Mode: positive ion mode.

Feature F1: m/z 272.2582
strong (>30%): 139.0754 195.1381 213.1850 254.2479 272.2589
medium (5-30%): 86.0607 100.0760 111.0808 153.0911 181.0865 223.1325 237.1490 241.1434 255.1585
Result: Ion formula C16H34NO2+; adduct and structure open. (p = 1.00). RT 9.0 min.
Peaks: 272.2589 precursor | 254.2479 C16H32NO+ (H2O lost) | 213.1850 C13H25O2+ (C3H9N lost) | 111.0808 C7H11O+ | 100.0760 C5H10NO+ | 86.0607 C4H8NO+

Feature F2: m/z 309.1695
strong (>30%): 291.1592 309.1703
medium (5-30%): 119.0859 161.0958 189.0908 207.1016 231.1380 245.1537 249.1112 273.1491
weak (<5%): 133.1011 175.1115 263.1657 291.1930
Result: Likely formula C17H24O5 ([M+H]+, ion C17H25O5+). (p = 0.95). RT 9.1 min.
Peaks: 309.1703 precursor | 291.1592 C17H23O4+ (H2O lost) | 273.1491 C17H21O3+ (2 H2O lost) | 263.1657 C16H23O3+ (CH2O2 lost) | 245.1537 C16H21O2+ (CH2O2 + H2O lost) | 231.1380 C15H19O2+ (C2H6O3 lost) | 207.1016 C12H15O3+ | 189.0908 C12H13O2+ | 175.1115 C12H15O+ | 161.0958 C11H13O+ | 133.1011 C10H13+ | 119.0859 C9H11+

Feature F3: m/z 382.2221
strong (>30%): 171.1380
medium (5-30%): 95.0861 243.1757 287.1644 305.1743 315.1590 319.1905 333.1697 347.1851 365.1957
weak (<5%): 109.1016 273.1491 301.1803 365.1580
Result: Likely formula C20H28O6 ([M+NH4]+, ion C20H32NO6+). (p = 0.97). RT 9.2 min.
Peaks: 319.1905 C19H27O4+ (CH5NO2 lost) | 301.1803 C19H25O3+ (CH7NO3 lost) | 287.1644 C18H23O3+ (C2H9NO3 lost) | 273.1491 C17H21O3+ | 243.1757 C17H23O+ | 171.1380 C10H19O2+ | 95.0861 C7H11+

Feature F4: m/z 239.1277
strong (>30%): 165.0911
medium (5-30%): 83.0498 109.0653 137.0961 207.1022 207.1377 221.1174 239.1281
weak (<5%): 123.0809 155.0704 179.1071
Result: Likely formula C13H18O4 ([M+H]+, ion C13H19O4+). (p = 0.84). RT 9.2 min.
Peaks: 239.1281 precursor | 221.1174 C13H17O3+ (H2O lost) | 207.1022 C12H15O3+ (CH4O lost) | 165.0911 C10H13O2+ (C3H6O2 lost) | 155.0704 C8H11O3+ (C5H8O lost) | 137.0961 C9H13O+ | 109.0653 C7H9O+ | 83.0498 C5H7O+

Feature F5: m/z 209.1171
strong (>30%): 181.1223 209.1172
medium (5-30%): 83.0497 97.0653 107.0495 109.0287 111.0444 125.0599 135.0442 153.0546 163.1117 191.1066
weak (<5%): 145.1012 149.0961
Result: Ion formula C12H17O3+; adduct and structure open. (p = 1.00). RT 9.2 min.
Peaks: 209.1172 precursor | 191.1066 C12H15O2+ (H2O lost) | 181.1223 C11H17O2+ (CO lost) | 163.1117 C11H15O+ (CH2O2 lost) | 153.0546 C8H9O3+ (C4H8 lost) | 149.0961 C10H13O+ (C2H4O2 lost) | 145.1012 C11H13+ (CH2O2 + H2O lost) | 135.0442 C8H7O2+ (C4H10O lost) | 125.0599 C7H9O2+ (C5H8O lost) | 111.0444 C6H7O2+ (C6H10O lost) | 109.0287 C6H5O2+ | 107.0495 C7H7O+ | 97.0653 C6H9O+ | 83.0497 C5H7O+

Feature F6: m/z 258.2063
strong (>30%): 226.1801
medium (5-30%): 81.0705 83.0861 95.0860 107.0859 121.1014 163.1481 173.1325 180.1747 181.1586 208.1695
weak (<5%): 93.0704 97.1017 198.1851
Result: Likely formula C14H27NO3 ([M+H]+, ion C14H28NO3+). (p = 0.99). RT 9.1 min.
Peaks: 226.1801 C13H24NO2+ (CH4O lost) | 208.1695 C13H22NO+ (CH6O2 lost) | 181.1586 C12H21O+ (C2H7NO2 lost) | 180.1747 C12H22N+ (C2H6O3 lost) | 173.1325 C13H17+ (CH11NO3 lost) | 163.1481 C12H19+ (C2H9NO3 lost) | 121.1014 C9H13+ | 107.0859 C8H11+ | 97.1017 C7H13+ | 95.0860 C7H11+ | 93.0704 C7H9+ | 83.0861 C6H11+ | 81.0705 C6H9+
Ranked candidates for C14H27NO3 [M+H]+: COC(=O)CCCCCCCCCCCC(N)=O (in silico) (0.09) | 14-amino-14-oxotetradecanoic acid, NC(=O)CCCCCCCCCCCCC(=O)O (in silico) (0.03) | something else (0.88)

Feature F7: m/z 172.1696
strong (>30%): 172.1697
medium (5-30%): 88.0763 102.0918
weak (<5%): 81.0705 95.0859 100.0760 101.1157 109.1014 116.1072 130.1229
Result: Likely formula C10H21NO ([M+H]+, ion C10H22NO+). (p = 0.97). RT 9.0 min.
Peaks: 172.1697 precursor | 116.1072 C6H14NO+ (C4H8 lost) | 102.0918 C5H12NO+ (C5H10 lost) | 88.0763 C4H10NO+ (C6H12 lost)
Ranked candidates for C10H21NO [M+H]+: Decanamide, CCCCCCCCCC(N)=O (0.12) | N,N-Dimethyloctanamide, CCCCCCCC(=O)N(C)C (0.07) | something else (0.81)

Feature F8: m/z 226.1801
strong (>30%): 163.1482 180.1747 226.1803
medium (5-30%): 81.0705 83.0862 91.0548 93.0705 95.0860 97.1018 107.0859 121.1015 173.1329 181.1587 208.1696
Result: Ion formula C13H24NO2+; adduct and structure open. (p = 1.00). RT 9.1 min.
Peaks: 226.1803 precursor | 208.1696 C13H22NO+ (H2O lost) | 181.1587 C12H21O+ (CH3NO lost) | 180.1747 C12H22N+ (CH2O2 lost) | 173.1329 C13H17+ (2 H2O + NH3 lost) | 163.1482 C12H19+ (CH5NO2 lost) | 121.1015 C9H13+ | 107.0859 C8H11+ | 97.1018 C7H13+ | 95.0860 C7H11+ | 93.0705 C7H9+ | 91.0548 C7H7+ | 83.0862 C6H11+ | 81.0705 C6H9+
Ranked candidates: 13-amino-13-oxotridecanoic acid, NC(=O)CCCCCCCCCCCC(=O)O as [M+H-H2O]+ (in silico) (0.07) | 12-cyanododecanoic acid, N#CCCCCCCCCCCCC(=O)O as [M+H]+ (0.04) | something else (0.89)

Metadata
Source given for the study: environmental samples
Acquired on: Q Exactive
Preparation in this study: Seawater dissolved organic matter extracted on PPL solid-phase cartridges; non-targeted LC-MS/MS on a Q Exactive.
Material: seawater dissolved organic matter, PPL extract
Setting: California Current Ecosystem, summer 2019
Extract: PPL solid-phase extraction
Title: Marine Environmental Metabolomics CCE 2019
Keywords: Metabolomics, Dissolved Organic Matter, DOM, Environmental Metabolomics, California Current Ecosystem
